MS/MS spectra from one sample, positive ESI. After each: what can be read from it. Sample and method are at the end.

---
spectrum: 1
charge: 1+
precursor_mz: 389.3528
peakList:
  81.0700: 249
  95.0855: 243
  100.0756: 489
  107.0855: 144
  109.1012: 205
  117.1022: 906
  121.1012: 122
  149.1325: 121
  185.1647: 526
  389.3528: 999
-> Ion formula C25H45N2O+; adduct and structure open. Likely class: Prenol lipids. Estimated probability 0.91. RT = 575 s.
Peak assignments: 389.3528 precursor; 185.1647 C10H21N2O+; 149.1325 C11H17+; 121.1012 C9H13+; 117.1022 C5H13N2O+; 109.1012 C8H13+; 107.0855 C8H11+; 100.0756 C5H10NO+; 95.0855 C7H11+; 81.0700 C6H9+

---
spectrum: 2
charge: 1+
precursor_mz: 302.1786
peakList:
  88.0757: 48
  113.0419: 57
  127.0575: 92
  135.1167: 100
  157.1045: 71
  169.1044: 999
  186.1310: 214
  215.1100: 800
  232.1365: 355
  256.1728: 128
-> Ion C15H28NO3S+, likely [M+H]+ of C15H27NO3S; structure open. Likely class: Carboxylic acids and derivatives. Estimated probability 0.96. RT = 579 s.
Peak assignments: 256.1728 C14H26NOS+ loss of CH2O2; 232.1365 C11H22NO2S+ loss of C4H6O; 215.1100 C11H19O2S+ loss of C4H9NO; 186.1310 C10H20NS+ loss of C5H8O3; 169.1044 C10H17S+ loss of C5H11NO3; 157.1045 C9H17S+ loss of C6H11NO3; 135.1167 C10H15+ loss of C5H13NO3S; 127.0575 C7H11S+ loss of C8H17NO3; 113.0419 C6H9S+ loss of C9H19NO3; 88.0757 C4H10NO+

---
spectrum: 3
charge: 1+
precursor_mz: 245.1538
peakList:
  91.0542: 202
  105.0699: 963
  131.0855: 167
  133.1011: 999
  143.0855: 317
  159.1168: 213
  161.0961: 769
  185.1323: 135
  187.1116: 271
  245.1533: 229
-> Ion formula C16H21O2+; adduct and structure open. Estimated probability 1.00. RT = 579 s.
Peak assignments: 245.1533 precursor; 187.1116 C13H15O+ loss of C3H6O; 185.1323 C14H17+ loss of C2H4O2; 161.0961 C11H13O+ loss of C5H8O; 159.1168 C12H15+ loss of C4H6O2; 143.0855 C11H11+ loss of C5H10O2; 133.1011 C10H13+ loss of C6H8O2; 131.0855 C10H11+ loss of C6H10O2; 105.0699 C8H9+ loss of C8H12O2; 91.0542 C7H7+ loss of C9H14O2

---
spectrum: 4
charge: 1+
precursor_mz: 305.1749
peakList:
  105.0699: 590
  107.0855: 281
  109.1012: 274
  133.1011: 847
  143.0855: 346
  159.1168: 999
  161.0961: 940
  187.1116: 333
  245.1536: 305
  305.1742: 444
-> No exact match. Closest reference: Eremofortin B, CC(C)=C1CC2(C)C(=CC1=O)C1OC1C(O)C2C ([M+H]+ 249.1485), shifted by +56.0262 (+C3H4O). Ion C18H25O4+, neutral C18H24O4. The formula is firmer than the structure. RT = 579 s.
Peak assignments: 305.1742 precursor; 245.1536 C16H21O2+ loss of C2H4O2; 187.1116 C13H15O+ loss of C5H10O3; 161.0961 C11H13O+ loss of C7H12O3; 159.1168 C12H15+ loss of C6H10O4; 143.0855 C11H11+ loss of C7H14O4; 133.1011 C10H13+ loss of C8H12O4; 107.0855 C8H11+ loss of C10H14O4; 105.0699 C8H9+

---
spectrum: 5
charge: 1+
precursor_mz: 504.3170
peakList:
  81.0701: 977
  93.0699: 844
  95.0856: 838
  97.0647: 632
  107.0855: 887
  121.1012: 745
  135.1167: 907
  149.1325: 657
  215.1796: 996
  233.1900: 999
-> Ion formula C25H46NO9+; adduct and structure open. Estimated probability 0.91. RT = 580 s.
Peak assignments: 233.1900 C16H25O+; 215.1796 C16H23+; 149.1325 C11H17+; 135.1167 C10H15+; 121.1012 C9H13+; 107.0855 C8H11+; 97.0647 C6H9O+; 95.0856 C7H11+; 93.0699 C7H9+; 81.0701 C6H9+

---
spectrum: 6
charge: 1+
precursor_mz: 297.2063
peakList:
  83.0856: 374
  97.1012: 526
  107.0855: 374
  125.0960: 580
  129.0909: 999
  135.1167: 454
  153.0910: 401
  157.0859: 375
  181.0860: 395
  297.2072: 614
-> Best ion formula, uncertain: C17H29O4+. Estimated probability 0.84. RT = 580 s.
Peak assignments: 297.2072 precursor; 181.0860 C10H13O3+ loss of C7H16O; 157.0859 C8H13O3+ loss of C9H16O; 153.0910 C9H13O2+ loss of C8H16O2; 135.1167 C10H15+ loss of C7H14O4; 129.0909 C7H13O2+ loss of C10H16O2; 125.0960 C8H13O+ loss of C9H16O3; 107.0855 C8H11+ loss of C9H18O4; 97.1012 C7H13+; 83.0856 C6H11+

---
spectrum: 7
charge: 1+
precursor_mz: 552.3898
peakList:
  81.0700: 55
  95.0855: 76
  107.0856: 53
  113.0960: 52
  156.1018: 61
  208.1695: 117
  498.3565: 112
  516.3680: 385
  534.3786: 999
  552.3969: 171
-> Ion formula C31H54NO7+; adduct and structure open. Estimated probability 1.00. RT = 580 s.
Peak assignments: 534.3786 C31H52NO6+ loss of H2O; 516.3680 C31H50NO5+ loss of 2 H2O; 498.3565 C31H48NO4+ loss of 3 H2O; 208.1695 C13H22NO+; 156.1018 C8H14NO2+; 113.0960 C7H13O+; 107.0856 C8H11+; 95.0855 C7H11+; 81.0700 C6H9+

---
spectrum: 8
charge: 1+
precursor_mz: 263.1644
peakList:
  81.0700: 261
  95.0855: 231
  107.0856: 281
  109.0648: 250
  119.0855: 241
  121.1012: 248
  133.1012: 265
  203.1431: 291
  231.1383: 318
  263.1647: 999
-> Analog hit: Walleminone | C=C1CC(O)C(O)C(C)C(=O)CC2C1CC2(C)C | [M+H-H2O]+ | delta +27.9949 | +CO. Ion formula C16H23O3+. Treat the relationship as a lead only. RT = 581 s.
Peak assignments: 263.1647 precursor; 203.1431 C14H19O+ loss of C2H4O2; 133.1012 C10H13+ loss of C6H10O3; 121.1012 C9H13+ loss of C7H10O3; 119.0855 C9H11+ loss of C7H12O3; 109.0648 C7H9O+ loss of C9H14O2; 107.0856 C8H11+ loss of C8H12O3; 95.0855 C7H11+ loss of C9H12O3; 81.0700 C6H9+ loss of C10H14O3

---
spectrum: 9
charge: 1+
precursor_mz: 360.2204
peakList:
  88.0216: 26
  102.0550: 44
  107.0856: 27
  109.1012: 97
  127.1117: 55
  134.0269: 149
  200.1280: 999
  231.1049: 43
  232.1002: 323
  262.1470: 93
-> Best ion formula, uncertain: C18H34NO4S+. Estimated probability 0.67. RT = 581 s.
Peak assignments: 262.1470 C12H24NO3S+ loss of C6H10O; 232.1002 C10H18NO3S+ loss of C8H16O; 231.1049 C11H19O3S+ loss of C7H15NO; 200.1280 C10H18NO3+ loss of C8H16OS; 134.0269 C4H8NO2S+; 127.1117 C8H15O+; 109.1012 C8H13+; 102.0550 C4H8NO2+

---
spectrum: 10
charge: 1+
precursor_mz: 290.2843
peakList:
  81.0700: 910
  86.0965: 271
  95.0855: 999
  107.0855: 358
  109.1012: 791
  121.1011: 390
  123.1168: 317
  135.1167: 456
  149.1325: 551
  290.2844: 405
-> Ion formula C20H36N+; adduct and structure open. Estimated probability 1.00. RT = 585 s.
Peak assignments: 290.2844 precursor; 149.1325 C11H17+ loss of C9H19N; 135.1167 C10H15+ loss of C10H21N; 123.1168 C9H15+ loss of C11H21N; 121.1011 C9H13+ loss of C11H23N; 109.1012 C8H13+ loss of C12H23N; 107.0855 C8H11+ loss of C12H25N; 95.0855 C7H11+ loss of C13H25N; 86.0965 C5H12N+; 81.0700 C6H9+

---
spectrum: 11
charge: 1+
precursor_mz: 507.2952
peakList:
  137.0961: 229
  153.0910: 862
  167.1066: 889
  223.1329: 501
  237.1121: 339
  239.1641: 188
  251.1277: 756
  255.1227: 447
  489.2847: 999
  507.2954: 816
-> Ion formula C28H43O8+; adduct and structure open. Estimated probability 1.00. RT = 585 s.
Peak assignments: 507.2954 precursor; 489.2847 C28H41O7+ loss of H2O; 255.1227 C13H19O5+; 251.1277 C14H19O4+; 239.1641 C14H23O3+; 237.1121 C13H17O4+; 223.1329 C13H19O3+; 167.1066 C10H15O2+; 153.0910 C9H13O2+; 137.0961 C9H13O+

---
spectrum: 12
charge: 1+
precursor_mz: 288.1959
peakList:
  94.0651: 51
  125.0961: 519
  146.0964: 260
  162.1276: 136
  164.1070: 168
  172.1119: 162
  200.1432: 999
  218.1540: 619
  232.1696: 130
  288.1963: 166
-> Ion formula C18H26NO2+; adduct and structure open. Estimated probability 0.99. RT = 585 s.
Peak assignments: 288.1963 precursor; 232.1696 C15H22NO+ loss of C3H4O; 218.1540 C14H20NO+ loss of C4H6O; 200.1432 C14H18N+ loss of C4H8O2; 172.1119 C12H14N+ loss of C6H12O2; 164.1070 C10H14NO+ loss of C8H12O; 162.1276 C11H16N+ loss of C7H10O2; 146.0964 C10H12N+ loss of C8H14O2; 125.0961 C8H13O+ loss of C10H13NO; 94.0651 C6H8N+ loss of C12H18O2

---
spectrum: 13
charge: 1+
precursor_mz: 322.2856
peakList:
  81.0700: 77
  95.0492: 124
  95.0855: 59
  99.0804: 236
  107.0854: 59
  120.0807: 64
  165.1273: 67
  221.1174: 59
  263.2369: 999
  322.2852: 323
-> Ion formula C19H36N3O+; adduct and structure open. Estimated probability 0.95. RT = 589 s.
Peak assignments: 322.2852 precursor; 263.2369 C18H31O+ loss of CH5N3; 165.1273 C11H17O+ loss of C8H19N3; 120.0807 C8H10N+; 107.0854 C8H11+; 99.0804 C6H11O+; 95.0855 C7H11+; 95.0492 C6H7O+; 81.0700 C6H9+

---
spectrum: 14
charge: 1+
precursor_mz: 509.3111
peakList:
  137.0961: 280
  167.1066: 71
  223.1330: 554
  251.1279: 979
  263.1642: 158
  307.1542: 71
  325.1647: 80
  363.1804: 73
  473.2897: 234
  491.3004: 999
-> Ion formula C28H45O8+; adduct and structure open. Likely class: Pyrans. Estimated probability 0.99. RT = 591 s.
Peak assignments: 491.3004 C28H43O7+ loss of H2O; 473.2897 C28H41O6+ loss of 2 H2O; 363.1804 C20H27O6+ loss of C8H18O2; 325.1647 C17H25O6+ loss of C11H20O2; 307.1542 C17H23O5+; 263.1642 C16H23O3+; 251.1279 C14H19O4+; 223.1330 C13H19O3+; 167.1066 C10H15O2+; 137.0961 C9H13O+

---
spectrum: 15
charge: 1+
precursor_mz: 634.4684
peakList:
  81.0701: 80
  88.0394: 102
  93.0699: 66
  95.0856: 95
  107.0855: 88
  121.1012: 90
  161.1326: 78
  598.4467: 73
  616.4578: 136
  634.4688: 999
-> Ion formula C37H64NO7+; adduct and structure open. Estimated probability 0.98. RT = 593 s.
Peak assignments: 634.4688 precursor; 616.4578 C37H62NO6+ loss of H2O; 598.4467 C37H60NO5+ loss of 2 H2O; 161.1326 C12H17+; 121.1012 C9H13+; 107.0855 C8H11+; 95.0856 C7H11+; 93.0699 C7H9+; 88.0394 C3H6NO2+; 81.0701 C6H9+

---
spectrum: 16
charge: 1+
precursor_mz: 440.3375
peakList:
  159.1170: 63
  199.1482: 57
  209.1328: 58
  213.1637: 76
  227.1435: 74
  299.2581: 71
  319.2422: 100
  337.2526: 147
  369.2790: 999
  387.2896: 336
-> Tentative: Cholic Acid, Methyl Ester (C25H42O5, [M+NH4]+), COC(=O)CCC(C)C1CCC2C3C(O)CC4CC(O)CCC4(C)C3CC(O)C12C, or a close isomer. RT = 594 s.
Peak assignments: 387.2896 C25H39O3+ loss of 2 H2O + NH3; 369.2790 C25H37O2+ loss of H9NO3; 337.2526 C24H33O+ loss of CH13NO4; 213.1637 C16H21+; 209.1328 C16H17+; 199.1482 C15H19+; 159.1170 C12H15+

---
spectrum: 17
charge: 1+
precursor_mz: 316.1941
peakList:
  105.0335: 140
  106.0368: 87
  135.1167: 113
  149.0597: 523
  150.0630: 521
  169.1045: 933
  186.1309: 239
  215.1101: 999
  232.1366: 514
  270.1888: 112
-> Ion C16H30NO3S+, likely [M+H]+ of C16H29NO3S; structure open. Estimated probability 0.91. RT = 597 s.
Peak assignments: 270.1888 C15H28NOS+ loss of CH2O2; 232.1366 C11H22NO2S+ loss of C5H8O; 215.1101 C11H19O2S+ loss of C5H11NO; 186.1309 C10H20NS+ loss of C6H10O3; 169.1045 C10H17S+ loss of C6H13NO3; 149.0597 C9H9O2+ loss of C7H21NOS; 135.1167 C10H15+ loss of C6H15NO3S; 105.0335 C7H5O+

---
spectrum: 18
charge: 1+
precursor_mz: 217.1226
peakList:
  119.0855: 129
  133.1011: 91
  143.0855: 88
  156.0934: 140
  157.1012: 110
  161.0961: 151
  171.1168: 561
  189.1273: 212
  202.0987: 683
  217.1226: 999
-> Ion formula C14H17O2+; adduct and structure open. May be an in-source fragment. Estimated probability 1.00. RT = 604 s.
Peak assignments: 217.1226 precursor; 202.0987 C13H14O2+•; 189.1273 C13H17O+ loss of CO; 171.1168 C13H15+ loss of CH2O2; 161.0961 C11H13O+ loss of C3H4O; 157.1012 C12H13+ loss of C2H4O2; 156.0934 C12H12+•; 143.0855 C11H11+ loss of C3H6O2; 133.1011 C10H13+ loss of C4H4O2; 119.0855 C9H11+ loss of C5H6O2

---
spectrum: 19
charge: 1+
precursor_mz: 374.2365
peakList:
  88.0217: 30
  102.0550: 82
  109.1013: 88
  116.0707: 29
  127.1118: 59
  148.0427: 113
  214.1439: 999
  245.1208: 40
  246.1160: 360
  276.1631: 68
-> Ion C19H36NO4S+, likely [M+H]+ of C19H35NO4S; structure open. Estimated probability 0.74. RT = 614 s.
Peak assignments: 276.1631 C13H26NO3S+ loss of C6H10O; 246.1160 C11H20NO3S+ loss of C8H16O; 214.1439 C11H20NO3+ loss of C8H16OS; 148.0427 C5H10NO2S+; 127.1118 C8H15O+; 109.1013 C8H13+; 102.0550 C4H8NO2+

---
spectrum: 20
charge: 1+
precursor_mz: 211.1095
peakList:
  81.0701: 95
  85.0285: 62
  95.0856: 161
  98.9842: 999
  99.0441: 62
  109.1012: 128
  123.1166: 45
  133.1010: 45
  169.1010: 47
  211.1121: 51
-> Ion formula C13H16NaO+; adduct and structure open. This ion alone may not settle the call. Estimated probability 0.98. RT = 616 s.
Peak assignments: 169.1010 C13H13+ loss of H3NaO; 133.1010 C10H13+ loss of C3H3NaO; 123.1166 C9H15+ loss of C4HNaO; 109.1012 C8H13+ loss of C5H3NaO; 95.0856 C7H11+ loss of C6H5NaO; 81.0701 C6H9+ loss of C7H7NaO

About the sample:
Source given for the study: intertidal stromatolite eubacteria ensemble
Instrument: Q Exactive
This injection: site: S9; setting: marine water; material: pool water (dissolved organic matter); method: C18 reverse phase, positive ESI, Q Exactive
Study: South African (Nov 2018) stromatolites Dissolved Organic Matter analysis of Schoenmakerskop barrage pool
